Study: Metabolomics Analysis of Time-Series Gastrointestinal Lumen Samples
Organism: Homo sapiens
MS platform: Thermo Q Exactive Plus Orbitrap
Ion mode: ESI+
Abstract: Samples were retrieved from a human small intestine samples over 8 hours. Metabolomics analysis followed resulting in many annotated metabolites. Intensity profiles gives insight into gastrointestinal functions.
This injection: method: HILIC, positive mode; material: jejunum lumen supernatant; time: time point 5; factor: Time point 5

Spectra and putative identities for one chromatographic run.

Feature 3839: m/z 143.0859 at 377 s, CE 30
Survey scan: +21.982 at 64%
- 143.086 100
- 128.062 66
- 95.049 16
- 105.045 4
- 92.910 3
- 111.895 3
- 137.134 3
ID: Composition C11H11+; not identified further.
Peaks: 143.086 C11H11+ (precursor); 128.062 C10H8+•

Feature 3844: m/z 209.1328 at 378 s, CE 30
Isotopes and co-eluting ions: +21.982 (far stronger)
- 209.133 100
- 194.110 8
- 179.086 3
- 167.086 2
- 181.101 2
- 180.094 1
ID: Composition C16H17+; not identified further. Possibly formed in the source.
Peaks: 209.133 C16H17+ (precursor); 194.110 C15H14+•; 181.101 C14H13+ (C2H4 lost); 180.094 C14H12+•; 179.086 C14H11+ (C2H6 lost); 167.086 C13H11+ (C3H6 lost)

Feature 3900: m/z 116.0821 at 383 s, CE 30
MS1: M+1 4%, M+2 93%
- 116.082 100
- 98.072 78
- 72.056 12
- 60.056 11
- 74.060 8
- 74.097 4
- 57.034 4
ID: Likely formula C4H9N3O ([M+H]+, ion C4H10N3O+).
Candidates for C4H9N3O [M+H]+, with the chance of each: 2-amino-1,4,5,6-tetrahydropyrimidin-6-ol, NC1=NCCC(O)N1, p=0.34; 2-(3-oxopropyl)guanidine, NC(N)=NCCC=O, p=0.04; something else, p=0.62
Peaks: 116.082 C4H10N3O+ (precursor); 98.072 C4H8N3+ (H2O lost); 74.060 C3H8NO+ (CH2N2 lost); 57.034 C3H5O+ (CH5N3 lost)

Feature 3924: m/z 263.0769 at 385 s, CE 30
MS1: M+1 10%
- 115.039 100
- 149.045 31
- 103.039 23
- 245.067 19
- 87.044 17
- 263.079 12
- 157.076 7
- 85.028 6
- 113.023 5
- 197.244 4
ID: Composition C10H15O8+; not identified further. Possibly formed in the source.
Peaks: 263.079 C10H15O8+ (precursor); 245.067 C10H13O7+ (H2O lost); 149.045 C5H9O5+; 115.039 C5H7O3+; 113.023 C5H5O3+; 103.039 C4H7O3+; 87.044 C4H7O2+; 85.028 C4H5O2+

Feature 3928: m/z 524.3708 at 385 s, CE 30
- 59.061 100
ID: Composition C28H50N3O6+; not identified further. This ion alone may not settle the call.
Peaks: 59.061 C2H7N2+

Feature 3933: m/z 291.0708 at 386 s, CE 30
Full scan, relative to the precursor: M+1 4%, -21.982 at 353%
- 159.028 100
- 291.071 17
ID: Composition C10H12N4NaO5+; not identified further. This ion alone may not settle the call.
Peaks: 291.071 C10H12N4NaO5+ (precursor); 159.028 C5H4N4NaO+

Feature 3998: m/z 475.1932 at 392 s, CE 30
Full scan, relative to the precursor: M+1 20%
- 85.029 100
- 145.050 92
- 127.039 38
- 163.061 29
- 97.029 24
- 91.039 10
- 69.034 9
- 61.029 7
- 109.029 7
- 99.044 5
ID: C20H27NO11, seen as [M+NH4]+. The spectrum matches amygdalin, c1cccc(C(C#N)OC2OC(COC3OC(CO)C(O)C(O)C3O)C(O)C(O)C2O)c1 (MSI level 2). No standard was run, so an isomer is possible. (Organic oxygen compounds > Organooxygen compounds).
Peaks: 163.061 C6H11O5+; 145.050 C6H9O4+; 127.039 C6H7O3+; 109.029 C6H5O2+; 99.044 C5H7O2+; 97.029 C5H5O2+; 91.039 C3H7O3+; 85.029 C4H5O2+; 69.034 C4H5O+; 61.029 C2H5O2+

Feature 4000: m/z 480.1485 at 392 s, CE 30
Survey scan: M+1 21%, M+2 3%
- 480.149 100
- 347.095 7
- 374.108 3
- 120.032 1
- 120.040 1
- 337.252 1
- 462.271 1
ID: amygdalin, N#CC(OC1OC(COC2OC(CO)C(O)C(O)C2O)C(O)C(O)C1O)c1ccccc1 or a close isomer (C20H27NO11, [M+Na]+). Likely class: Organooxygen compounds.
Candidates for C20H27NO11 [M+Na]+, with the chance of each: amygdalin, N#CC(OC1OC(COC2OC(CO)C(O)C(O)C2O)C(O)C(O)C1O)c1ccccc1, p=0.37; Eucalyptosin A, N#CC(OC1OC(CO)C(O)C(O)C1OC1OC(CO)C(O)C(O)C1O)c1ccccc1, p=0.10; N#CC(OC1OC(CO)C(OC2OC(CO)C(O)C(O)C2O)C(O)C1O)c1ccccc1, p=0.04; something else, p=0.49
Peaks: 480.149 C20H27NNaO11+ (precursor); 374.108 C15H20NO10+; 347.095 C12H20NaO10+

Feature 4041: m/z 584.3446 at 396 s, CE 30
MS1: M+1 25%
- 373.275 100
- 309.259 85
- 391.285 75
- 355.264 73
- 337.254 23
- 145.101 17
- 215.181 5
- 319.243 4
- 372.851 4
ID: Likely formula C30H46O10 ([M+NH4]+, ion C30H50NO10+). Likely class: Steroids and steroid derivatives.
Peaks: 391.285 C24H39O4+; 373.275 C24H37O3+; 355.264 C24H35O2+; 319.243 C24H31+; 309.259 C23H33+; 145.101 C11H13+

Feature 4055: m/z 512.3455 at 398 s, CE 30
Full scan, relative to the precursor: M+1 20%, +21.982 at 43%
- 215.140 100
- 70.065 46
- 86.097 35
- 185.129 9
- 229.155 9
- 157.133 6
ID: Composition C25H46N5O6+; not identified further. Likely class: Polypeptides.
Peaks: 229.155 C11H21N2O3+; 215.140 C10H19N2O3+; 185.129 C9H17N2O2+; 157.133 C8H17N2O+; 86.097 C5H12N+; 70.065 C4H8N+

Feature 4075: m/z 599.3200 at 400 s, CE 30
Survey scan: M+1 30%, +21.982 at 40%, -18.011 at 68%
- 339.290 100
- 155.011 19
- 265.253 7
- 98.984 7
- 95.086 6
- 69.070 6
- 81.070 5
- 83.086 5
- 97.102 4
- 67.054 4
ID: Lipid LPI 18:1 (C27H51O12P, [M+H]+); chains and positions are not fixed.
Peaks: 339.290 C21H39O3+; 265.253 C18H33O+; 155.011 C3H8O5P+; 98.984 H4O4P+; 97.102 C7H13+; 95.086 C7H11+; 83.086 C6H11+; 81.070 C6H9+; 69.070 C5H9+

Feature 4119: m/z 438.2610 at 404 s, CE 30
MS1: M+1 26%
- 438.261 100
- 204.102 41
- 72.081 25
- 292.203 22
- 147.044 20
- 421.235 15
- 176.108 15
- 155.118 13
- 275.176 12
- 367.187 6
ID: Composition C22H36N3O6+; not identified further. Likely class: Organooxygen compounds.
Peaks: 438.261 C22H36N3O6+ (precursor); 421.235 C22H33N2O6+ (NH3 lost); 367.187 C18H27N2O6+ (C4H9N lost); 292.203 C16H26N3O2+; 275.176 C16H23N2O2+; 204.102 C12H14NO2+; 176.108 C11H14NO+; 155.118 C8H15N2O+; 147.044 C9H7O2+; 72.081 C4H10N+

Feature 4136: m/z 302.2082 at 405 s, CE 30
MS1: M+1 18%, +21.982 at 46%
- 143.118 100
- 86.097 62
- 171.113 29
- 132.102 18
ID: Likely formula C14H27N3O4 ([M+H]+, ion C14H28N3O4+).
Candidates for C14H27N3O4 [M+H]+, with the chance of each: Gly-Ile-Ile, CCC(C)C(NC(=O)C(NC(=O)CN)C(C)CC)C(=O)O, p=0.17; Gly-Leu-Ile, CCC(C)C(NC(=O)C(CC(C)C)NC(=O)CN)C(=O)O, p=0.05; Gly-Ile-Leu, CCC(C)C(NC(=O)CN)C(=O)NC(CC(C)C)C(=O)O, p=0.04; something else, p=0.74
Peaks: 171.113 C8H15N2O2+; 143.118 C7H15N2O+; 132.102 C6H14NO2+; 86.097 C5H12N+

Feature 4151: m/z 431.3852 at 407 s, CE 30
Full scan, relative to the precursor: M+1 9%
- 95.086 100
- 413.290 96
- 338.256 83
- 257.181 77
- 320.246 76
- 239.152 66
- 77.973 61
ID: Unassigned.

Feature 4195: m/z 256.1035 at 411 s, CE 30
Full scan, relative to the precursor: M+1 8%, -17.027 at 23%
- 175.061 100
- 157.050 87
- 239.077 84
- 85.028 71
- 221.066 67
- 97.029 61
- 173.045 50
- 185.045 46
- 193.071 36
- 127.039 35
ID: Likely formula C8H14O8 ([M+NH4]+, ion C8H18NO8+).
Candidates for C8H14O8 [M+NH4]+, with the chance of each: O=C(O)C(O)C1OC(CO)C(O)C(O)C1O, p=0.10; 3-Deoxy-manno-oct-2-ulosonic acid, O=C(O)C1(O)CC(O)C(O)C(C(O)CO)O1, p=0.04; O=C(O)C1(O)CC(O)C(C(O)C(O)CO)O1, p=0.03; something else, p=0.83
Peaks: 239.077 C8H15O8+ (NH3 lost); 221.066 C8H13O7+ (H2O + NH3 lost); 193.071 C7H13O6+ (CH5NO2 lost); 185.045 C8H9O5+ (H9NO3 lost); 175.061 C7H11O5+ (CH7NO3 lost); 173.045 C7H9O5+ (CH9NO3 lost); 157.050 C7H9O4+ (CH9NO4 lost); 127.039 C6H7O3+; 97.029 C5H5O2+; 85.028 C4H5O2+

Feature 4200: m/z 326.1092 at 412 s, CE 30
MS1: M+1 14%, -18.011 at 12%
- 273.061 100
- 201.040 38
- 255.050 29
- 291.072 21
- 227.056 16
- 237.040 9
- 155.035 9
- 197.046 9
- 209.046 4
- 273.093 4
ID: Likely formula C11H16O10 ([M+NH4]+, ion C11H20NO10+).
Peaks: 291.072 C11H15O9+ (H2O + NH3 lost); 273.061 C11H13O8+ (2 H2O + NH3 lost); 255.050 C11H11O7+ (H9NO3 lost); 237.040 C11H9O6+ (H11NO4 lost); 227.056 C10H11O6+ (CH9NO4 lost); 201.040 C8H9O6+; 197.046 C9H9O5+; 155.035 C7H7O4+

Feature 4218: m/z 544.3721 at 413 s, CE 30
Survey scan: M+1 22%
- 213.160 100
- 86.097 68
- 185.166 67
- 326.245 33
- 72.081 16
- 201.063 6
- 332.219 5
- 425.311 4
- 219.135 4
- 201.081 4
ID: Likely formula C26H49N5O7 ([M+H]+, ion C26H50N5O7+).
Peaks: 332.219 C15H30N3O5+; 326.245 C17H32N3O3+; 219.135 C9H19N2O4+; 213.160 C11H21N2O2+; 201.063 C6H9N4O4+; 185.166 C10H21N2O+; 86.097 C5H12N+; 72.081 C4H10N+

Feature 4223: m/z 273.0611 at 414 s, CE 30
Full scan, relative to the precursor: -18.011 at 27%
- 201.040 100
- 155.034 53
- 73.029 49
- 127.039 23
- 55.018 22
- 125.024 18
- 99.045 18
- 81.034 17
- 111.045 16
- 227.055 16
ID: Ion formula probably C11H13O8+.
Peaks: 227.055 C10H11O6+ (CH2O2 lost); 201.040 C8H9O6+ (C3H4O2 lost); 155.034 C7H7O4+; 127.039 C6H7O3+; 125.024 C6H5O3+; 111.045 C6H7O2+; 99.045 C5H7O2+; 81.034 C5H5O+; 73.029 C3H5O2+; 55.018 C3H3O+

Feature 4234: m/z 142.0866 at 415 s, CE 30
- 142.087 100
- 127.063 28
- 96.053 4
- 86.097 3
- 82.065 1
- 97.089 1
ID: Composition C7H12NO2+; not identified further.
Candidates for C7H8O2 [M+NH4]+, with the chance of each: Guaiacol, COc1ccccc1O, p=0.14; something else, p=0.86
Peaks: 142.087 C7H12NO2+ (precursor); 86.097 C5H12N+ (C2O2 lost); 82.065 C5H8N+ (C2H4O2 lost)

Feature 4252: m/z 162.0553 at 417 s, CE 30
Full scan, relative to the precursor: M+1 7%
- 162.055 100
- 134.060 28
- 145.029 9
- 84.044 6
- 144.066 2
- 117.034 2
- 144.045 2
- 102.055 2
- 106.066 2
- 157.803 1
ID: Composition C9H8NO2+; not identified further.
Peaks: 162.055 C9H8NO2+ (precursor); 145.029 C9H5O2+ (NH3 lost); 144.045 C9H6NO+ (H2O lost); 134.060 C8H8NO+ (CO lost); 117.034 C8H5O+ (CH3NO lost); 106.066 C7H8N+ (C2O2 lost)

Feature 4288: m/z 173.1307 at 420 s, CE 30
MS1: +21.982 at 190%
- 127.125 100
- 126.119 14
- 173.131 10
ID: Unassigned.

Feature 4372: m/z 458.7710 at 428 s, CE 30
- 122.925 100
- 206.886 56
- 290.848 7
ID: Unknown.

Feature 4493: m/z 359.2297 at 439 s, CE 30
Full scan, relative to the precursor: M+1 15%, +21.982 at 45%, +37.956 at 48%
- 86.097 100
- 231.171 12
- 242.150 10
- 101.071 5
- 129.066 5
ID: Likely formula C16H30N4O5 ([M+H]+, ion C16H31N4O5+).
Peaks: 242.150 C11H20N3O3+; 231.171 C11H23N2O3+; 129.066 C5H9N2O2+; 101.071 C4H9N2O+; 86.097 C5H12N+

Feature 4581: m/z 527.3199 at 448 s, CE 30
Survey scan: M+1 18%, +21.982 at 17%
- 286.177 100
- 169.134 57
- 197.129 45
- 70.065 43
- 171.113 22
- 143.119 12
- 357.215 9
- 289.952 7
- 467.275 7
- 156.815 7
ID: Likely formula C24H42N6O7 ([M+H]+, ion C24H43N6O7+). Likely class: Polypeptides.
Peaks: 286.177 C13H24N3O4+; 197.129 C10H17N2O2+; 171.113 C8H15N2O2+; 169.134 C9H17N2O+; 143.119 C7H15N2O+; 70.065 C4H8N+

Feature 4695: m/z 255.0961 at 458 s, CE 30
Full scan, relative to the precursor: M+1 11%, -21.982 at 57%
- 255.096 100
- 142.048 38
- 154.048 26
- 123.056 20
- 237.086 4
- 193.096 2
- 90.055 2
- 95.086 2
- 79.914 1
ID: Likely formula C9H16N2O5 ([M+Na]+, ion C9H16N2NaO5+). Likely class: Carboxylic acids and derivatives.
Candidates for C9H16N2O5 [M+Na]+, with the chance of each: Hydroxyprolyl-Threonine, CC(O)C(NC(=O)C1CC(O)CN1)C(=O)O, p=0.24; 2-[[(2S)-2-acetamidopropanoyl]amino]-3-hydroxybutanoic acid, CC(=O)NC(C)C(=O)NC(C(=O)O)C(C)O (in silico), p=0.05; something else, p=0.71
Peaks: 255.096 C9H16N2NaO5+ (precursor); 237.086 C9H14N2NaO4+ (H2O lost); 193.096 C8H14N2NaO2+ (CH2O3 lost); 154.048 C5H9NNaO3+; 142.048 C4H9NNaO3+; 123.056 C6H7N2O+; 95.086 C7H11+; 90.055 C3H8NO2+

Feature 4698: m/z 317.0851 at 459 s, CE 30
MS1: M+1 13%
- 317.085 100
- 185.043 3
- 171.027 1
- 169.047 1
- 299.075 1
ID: Likely formula C11H18O9 ([M+Na]+, ion C11H18NaO9+).
Peaks: 317.085 C11H18NaO9+ (precursor); 299.075 C11H16NaO8+ (H2O lost); 185.043 C6H10NaO5+; 171.027 C5H8NaO5+; 169.047 C6H10NaO4+

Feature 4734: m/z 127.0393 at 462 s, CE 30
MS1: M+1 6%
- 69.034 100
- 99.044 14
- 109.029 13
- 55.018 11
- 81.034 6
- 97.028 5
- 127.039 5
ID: Composition C6H7O3+; not identified further.
Peaks: 127.039 C6H7O3+ (precursor); 109.029 C6H5O2+ (H2O lost); 99.044 C5H7O2+ (CO lost); 97.028 C5H5O2+ (CH2O lost); 81.034 C5H5O+ (CH2O2 lost); 69.034 C4H5O+ (C2H2O2 lost); 55.018 C3H3O+ (C3H4O2 lost)

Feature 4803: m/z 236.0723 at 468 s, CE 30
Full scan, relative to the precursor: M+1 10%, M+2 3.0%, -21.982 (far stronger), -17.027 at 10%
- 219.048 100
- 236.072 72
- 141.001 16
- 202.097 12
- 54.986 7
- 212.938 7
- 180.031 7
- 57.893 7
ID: Unknown.

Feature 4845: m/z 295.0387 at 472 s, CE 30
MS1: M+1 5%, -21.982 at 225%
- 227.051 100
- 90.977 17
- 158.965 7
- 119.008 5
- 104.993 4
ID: No annotation.

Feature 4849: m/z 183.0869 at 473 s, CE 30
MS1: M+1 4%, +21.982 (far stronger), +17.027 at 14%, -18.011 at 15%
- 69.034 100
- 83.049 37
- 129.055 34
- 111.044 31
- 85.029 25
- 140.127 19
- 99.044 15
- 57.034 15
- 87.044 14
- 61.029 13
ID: Likely formula C6H14O6 ([M+H]+, ion C6H15O6+).
Candidates for C6H14O6 [M+H]+, with the chance of each: Mannitol, OCC(O)C(O)C(O)C(O)CO, p=0.44; something else, p=0.56
Peaks: 129.055 C6H9O3+ (3 H2O lost); 111.044 C6H7O2+ (H8O4 lost); 99.044 C5H7O2+ (CH8O4 lost); 87.044 C4H7O2+ (C2H8O4 lost); 85.029 C4H5O2+ (C2H10O4 lost); 83.049 C5H7O+; 69.034 C4H5O+; 61.029 C2H5O2+; 57.034 C3H5O+
